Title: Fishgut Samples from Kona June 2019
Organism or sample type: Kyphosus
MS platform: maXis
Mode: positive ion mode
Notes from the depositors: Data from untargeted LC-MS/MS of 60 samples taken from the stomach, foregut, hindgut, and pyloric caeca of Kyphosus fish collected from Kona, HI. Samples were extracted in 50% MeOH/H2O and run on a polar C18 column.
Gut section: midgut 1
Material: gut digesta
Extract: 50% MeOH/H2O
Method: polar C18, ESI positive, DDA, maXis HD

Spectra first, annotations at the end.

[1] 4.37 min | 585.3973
86.0965 48 C5H12N+
87.0549 6 C3H7N2O+
129.1015 4
141.1029 4 C7H13N2O+
155.1182 8 C8H15N2O+
159.0918 5 C10H11N2+
183.1130 19 C9H15N2O2+
199.1812 83 C11H23N2O+
200.1401 100 C9H18N3O2+
200.1835 9
201.1418 10
227.1759 93 C12H23N2O2+
228.1342 57 C10H18N3O3+
228.1797 15
229.1409 6 C8H17N6O2+
229.1507 7
245.1854 7
296.1965 13 C15H26N3O3+
313.2265 5
323.2089 4 C16H27N4O3+
324.1926 4 C16H26N3O4+
325.1775 5 C16H25N2O5+
341.2186 98 C16H29N4O4+
342.2182 23
359.2306 6 C16H31N4O5+
409.2827 10 C21H37N4O4+ (C7H16N2O3 lost)
426.3075 17 C21H40N5O4+ (C7H13NO3 lost)
427.3127 4
454.3009 13
455.2928 5
[2] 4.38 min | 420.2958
83.0874 1
86.0970 1 C5H12N+
97.0655 1 C6H9O+
100.1126 2 C6H14N+
120.0808 1 C8H10N+
121.1007 1 C9H13+
136.0748 1
144.1016 4 C7H14NO2+
145.1053 1
149.1324 2 C11H17+
167.1432 1 C11H19O+
236.1496 11 C10H22NO5+ (C11H20O2 lost)
259.1895 1
402.2856 1 C21H40NO6+ (H2O lost)
418.2813 3
420.2958 100 C21H42NO7+ precursor
[3] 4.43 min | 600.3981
86.0965 53 C5H12N+
87.0984 6
102.0552 6 C4H8NO2+
120.0804 19 C8H10N+
129.1030 5 C6H13N2O+
130.0657 5 C9H8N+
132.1036 5
136.0754 7 C8H10NO+
159.0893 6
185.1264 5
197.1275 15 C8H15N5O+•
199.1813 78 C11H23N2O+
200.1824 13
215.1392 44 C10H19N2O3+
227.1763 100 C12H23N2O2+
228.1802 12
229.1544 8 C11H21N2O3+
233.1616 6 C9H21N4O3+
234.1686 7
242.1496 5 C11H20N3O3+
243.1342 91 C11H19N2O4+
244.1360 8
261.1483 12 C16H21O3+
262.1593 6 C19H20N+
295.2388 6 C17H31N2O2+
300.1693 5
340.2594 21 C18H34N3O3+
342.2428 5
356.2196 8 C17H30N3O5+
357.2212 6
374.2292 17 C17H32N3O6+
441.3112 6 C27H41N2O3+ (C2H13N3O5 lost)
469.3021 12 C23H41N4O6+ (C6H13NO2 lost)

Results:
1 (585.3973): C28H53N6O7+; most likely C28H52N6O7 as [M+H]+. No structure assigned.
2 (420.2958): Ion C21H42NO7+; neutral C21H41NO7, RDBE 2; structure open.
3 (600.3981): C29H54N5O8+; most likely C29H53N5O8 as [M+H]+. No structure assigned.
